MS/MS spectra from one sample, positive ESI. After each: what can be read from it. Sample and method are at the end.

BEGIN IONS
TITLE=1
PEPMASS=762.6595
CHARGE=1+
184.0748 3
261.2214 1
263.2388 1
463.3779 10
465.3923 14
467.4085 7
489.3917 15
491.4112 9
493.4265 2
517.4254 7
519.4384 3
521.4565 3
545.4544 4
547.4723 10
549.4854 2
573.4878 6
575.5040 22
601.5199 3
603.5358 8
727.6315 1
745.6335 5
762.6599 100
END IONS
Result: Lipid: TG 44:3 (C47H84O6, [M+NH4]+). Retention 9.4 min.
Peaks:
- 261.2214 C18H29O+
- 263.2388 C18H31O+
- 463.3779 C29H51O4+
- 465.3923 C29H53O4+
- 467.4085 C29H55O4+
- 489.3917 C31H53O4+
- 491.4112 C31H55O4+
- 493.4265 C31H57O4+
- 517.4254 C33H57O4+
- 519.4384 C33H59O4+
- 521.4565 C33H61O4+
- 545.4544 C35H61O4+
- 547.4723 C35H63O4+
- 549.4854 C35H65O4+
- 573.4878 C37H65O4+
- 575.5040 C37H67O4+
- 601.5199 C39H69O4+
- 603.5358 C39H71O4+
- 745.6335 C47H85O6+ (NH3 lost)
- 762.6599 precursor

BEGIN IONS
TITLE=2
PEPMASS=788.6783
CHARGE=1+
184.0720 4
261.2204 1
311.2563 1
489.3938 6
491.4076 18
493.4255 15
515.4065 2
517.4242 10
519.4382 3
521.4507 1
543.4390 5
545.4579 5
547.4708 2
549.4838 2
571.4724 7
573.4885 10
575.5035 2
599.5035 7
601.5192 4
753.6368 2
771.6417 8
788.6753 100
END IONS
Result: Ion formula C49H90NO6+; adduct and structure open. Likely class: Glycerolipids. Retention 9.4 min.
Peaks:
- 184.0720 C9H12O4+•
- 261.2204 C18H29O+
- 311.2563 C19H35O3+
- 489.3938 C31H53O4+
- 491.4076 C31H55O4+
- 493.4255 C31H57O4+
- 517.4242 C33H57O4+
- 519.4382 C33H59O4+
- 543.4390 C35H59O4+
- 545.4579 C35H61O4+
- 547.4708 C35H63O4+
- 571.4724 C37H63O4+
- 573.4885 C37H65O4+
- 575.5035 C37H67O4+
- 599.5035 C39H67O4+
- 601.5192 C39H69O4+
- 753.6368 C49H85O5+ (H2O + NH3 lost)
- 788.6753 precursor

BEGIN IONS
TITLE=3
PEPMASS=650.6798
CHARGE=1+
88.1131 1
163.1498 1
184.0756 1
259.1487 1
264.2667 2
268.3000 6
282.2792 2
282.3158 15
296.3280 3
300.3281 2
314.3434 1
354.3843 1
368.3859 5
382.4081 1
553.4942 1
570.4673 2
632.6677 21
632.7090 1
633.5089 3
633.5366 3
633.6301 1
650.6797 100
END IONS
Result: Ion C43H88NO2+, likely [M+H]+ of C43H87NO2; structure open. Retention 9.5 min.
Structure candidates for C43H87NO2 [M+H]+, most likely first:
- CCCCCCCCCCCCCCCCCCCCCCCC(=O)NC(CC)C(O)CCCCCCCCCCCCCCC (in silico): 8%
- CCCCCCCCCCCCCCCCCCCCCCCC(=O)NC(C)C(O)CCCCCCCCCCCCCCCC (in silico): 7%
- other: 85%
Peaks:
- 88.1131 C5H14N+
- 268.3000 C18H38N+
- 282.2792 C18H36NO+
- 282.3158 C19H40N+
- 300.3281 C19H42NO+
- 314.3434 C20H44NO+
- 632.6677 C43H86NO+ (H2O lost)
- 650.6797 precursor

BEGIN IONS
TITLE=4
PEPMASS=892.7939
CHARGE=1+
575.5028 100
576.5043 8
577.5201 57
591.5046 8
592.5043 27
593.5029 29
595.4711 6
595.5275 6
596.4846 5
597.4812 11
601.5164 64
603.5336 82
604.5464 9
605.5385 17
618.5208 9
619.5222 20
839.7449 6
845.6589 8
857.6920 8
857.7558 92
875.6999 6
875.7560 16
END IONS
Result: Ion formula C55H106NO7+; adduct and structure open. Likely class: Glycerolipids. Retention 9.5 min.
Peaks:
- 575.5028 C37H67O4+
- 577.5201 C37H69O4+
- 592.5043 C37H68O5+•
- 593.5029 C36H67NO5+•
- 595.5275 C37H71O5+
- 603.5336 C39H71O4+
- 839.7449 C55H99O5+ (2 H2O + NH3 lost)
- 857.7558 C55H101O6+ (H2O + NH3 lost)

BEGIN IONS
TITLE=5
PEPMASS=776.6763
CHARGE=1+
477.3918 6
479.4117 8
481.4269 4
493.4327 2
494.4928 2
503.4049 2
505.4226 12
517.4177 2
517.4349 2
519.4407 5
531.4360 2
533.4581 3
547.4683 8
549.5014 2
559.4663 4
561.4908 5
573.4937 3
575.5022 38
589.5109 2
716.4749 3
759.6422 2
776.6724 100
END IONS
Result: Level 3: TG 45:3 | C48H86O6 | [M+NH4]+. Sum composition; the individual chains are not resolved. Retention 9.5 min.
Peaks:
- 477.3918 C30H53O4+
- 479.4117 C30H55O4+
- 481.4269 C30H57O4+
- 494.4928 C32H64NO2+
- 505.4226 C32H57O4+
- 519.4407 C33H59O4+
- 533.4581 C34H61O4+
- 561.4908 C36H65O4+
- 575.5022 C37H67O4+
- 776.6724 precursor

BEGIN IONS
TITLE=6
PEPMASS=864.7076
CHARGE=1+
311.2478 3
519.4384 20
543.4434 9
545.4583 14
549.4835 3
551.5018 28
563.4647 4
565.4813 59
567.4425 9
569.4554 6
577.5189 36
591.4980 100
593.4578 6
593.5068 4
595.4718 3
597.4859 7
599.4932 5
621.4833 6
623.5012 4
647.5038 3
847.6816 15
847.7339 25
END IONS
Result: Ion formula probably C55H94NO6+. Retention 9.6 min.
Peaks:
- 519.4384 C33H59O4+
- 543.4434 C35H59O4+
- 545.4583 C35H61O4+
- 551.5018 C35H67O4+
- 565.4813 C35H65O5+
- 567.4425 C37H59O4+
- 569.4554 C37H61O4+
- 577.5189 C37H69O4+
- 591.4980 C37H67O5+
- 593.4578 C39H61O4+
- 597.4859 C39H65O4+
- 847.6816 C55H91O6+ (NH3 lost)

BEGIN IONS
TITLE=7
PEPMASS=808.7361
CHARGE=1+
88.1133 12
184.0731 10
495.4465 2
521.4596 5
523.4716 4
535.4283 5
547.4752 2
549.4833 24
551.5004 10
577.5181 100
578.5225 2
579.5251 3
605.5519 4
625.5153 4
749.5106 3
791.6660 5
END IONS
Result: Ion formula C50H98NO6+; adduct and structure open. Likely class: Glycerolipids. Retention 9.6 min.
Peaks:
- 184.0731 C9H12O4+•
- 521.4596 C33H61O4+
- 551.5004 C35H67O4+
- 577.5181 C37H69O4+

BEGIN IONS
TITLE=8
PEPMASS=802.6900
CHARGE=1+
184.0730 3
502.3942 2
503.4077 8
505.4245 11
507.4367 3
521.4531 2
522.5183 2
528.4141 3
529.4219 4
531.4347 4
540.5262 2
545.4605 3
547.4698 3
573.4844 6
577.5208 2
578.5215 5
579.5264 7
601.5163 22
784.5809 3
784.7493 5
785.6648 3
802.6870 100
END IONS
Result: Level 3: TG 47:4 | C50H88O6 | [M+NH4]+. Sum composition; the individual chains are not resolved. Retention 9.6 min.
Peaks:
- 503.4077 C32H55O4+
- 505.4245 C32H57O4+
- 547.4698 C35H63O4+
- 577.5208 C37H69O4+
- 601.5163 C39H69O4+
- 785.6648 C50H89O6+ (NH3 lost)
- 802.6870 precursor

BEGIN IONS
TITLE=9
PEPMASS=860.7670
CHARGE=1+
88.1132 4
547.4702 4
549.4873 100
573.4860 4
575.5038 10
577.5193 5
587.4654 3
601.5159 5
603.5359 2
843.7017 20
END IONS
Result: Ion C54H102NO6+, likely [M+NH4]+ of C54H98O6; structure open. Likely class: Glycerolipids. Retention 9.7 min.
Peaks:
- 549.4873 C35H65O4+
- 573.4860 C37H65O4+
- 575.5038 C37H67O4+
- 577.5193 C37H69O4+
- 601.5159 C39H69O4+

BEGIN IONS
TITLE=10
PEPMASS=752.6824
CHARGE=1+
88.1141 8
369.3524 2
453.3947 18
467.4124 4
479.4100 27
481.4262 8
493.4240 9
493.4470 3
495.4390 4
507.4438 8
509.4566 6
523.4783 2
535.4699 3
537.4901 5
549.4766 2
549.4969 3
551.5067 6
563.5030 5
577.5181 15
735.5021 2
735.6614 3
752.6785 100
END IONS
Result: Ion C46H90NO6+, likely [M+NH4]+ of C46H86O6; structure open. Likely class: Glycerolipids. Retention 9.7 min.
Peaks:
- 369.3524 C27H45+
- 453.3947 C28H53O4+
- 467.4124 C29H55O4+
- 479.4100 C30H55O4+
- 481.4262 C30H57O4+
- 493.4240 C31H57O4+
- 495.4390 C31H59O4+
- 507.4438 C32H59O4+
- 509.4566 C32H61O4+
- 535.4699 C34H63O4+
- 537.4901 C34H65O4+
- 551.5067 C35H67O4+
- 563.5030 C36H67O4+
- 577.5181 C37H69O4+
- 752.6785 precursor

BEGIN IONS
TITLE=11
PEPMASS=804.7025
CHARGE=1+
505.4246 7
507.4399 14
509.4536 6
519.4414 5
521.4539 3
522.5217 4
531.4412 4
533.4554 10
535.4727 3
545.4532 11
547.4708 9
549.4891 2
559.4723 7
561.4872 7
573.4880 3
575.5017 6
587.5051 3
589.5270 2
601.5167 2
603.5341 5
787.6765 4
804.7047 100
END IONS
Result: Ion formula C50H94NO6+; adduct and structure open. Likely class: Glycerolipids. Retention 9.8 min.
Peaks:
- 505.4246 C32H57O4+
- 507.4399 C32H59O4+
- 509.4536 C32H61O4+
- 519.4414 C33H59O4+
- 521.4539 C33H61O4+
- 522.5217 C34H68NO2+
- 531.4412 C34H59O4+
- 533.4554 C34H61O4+
- 535.4727 C34H63O4+
- 547.4708 C35H63O4+
- 549.4891 C35H65O4+
- 559.4723 C36H63O4+
- 561.4872 C36H65O4+
- 573.4880 C37H65O4+
- 575.5017 C37H67O4+
- 587.5051 C38H67O4+
- 601.5167 C39H69O4+
- 603.5341 C39H71O4+
- 787.6765 C50H91O6+ (NH3 lost)
- 804.7047 precursor

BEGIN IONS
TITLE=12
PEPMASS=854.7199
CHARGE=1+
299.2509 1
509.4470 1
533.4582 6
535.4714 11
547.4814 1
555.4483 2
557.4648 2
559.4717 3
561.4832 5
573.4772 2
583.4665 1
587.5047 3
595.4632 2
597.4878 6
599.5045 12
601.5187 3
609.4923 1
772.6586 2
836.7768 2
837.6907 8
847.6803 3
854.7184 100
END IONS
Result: Ion formula C54H96NO6+; adduct and structure open. Likely class: Glycerolipids. Retention 9.8 min.
Peaks:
- 533.4582 C34H61O4+
- 535.4714 C34H63O4+
- 559.4717 C36H63O4+
- 573.4772 C36H63NO4+•
- 587.5047 C38H67O4+
- 595.4632 C38H61NO4+•
- 597.4878 C39H65O4+
- 599.5045 C39H67O4+
- 601.5187 C39H69O4+
- 772.6586 C52H86NO3+ (C2H10O3 lost)
- 854.7184 precursor

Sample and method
Species: Homo sapiens
Clinical group: metabolic syndrome
Material: plasma
Time: visit 1
Dataset: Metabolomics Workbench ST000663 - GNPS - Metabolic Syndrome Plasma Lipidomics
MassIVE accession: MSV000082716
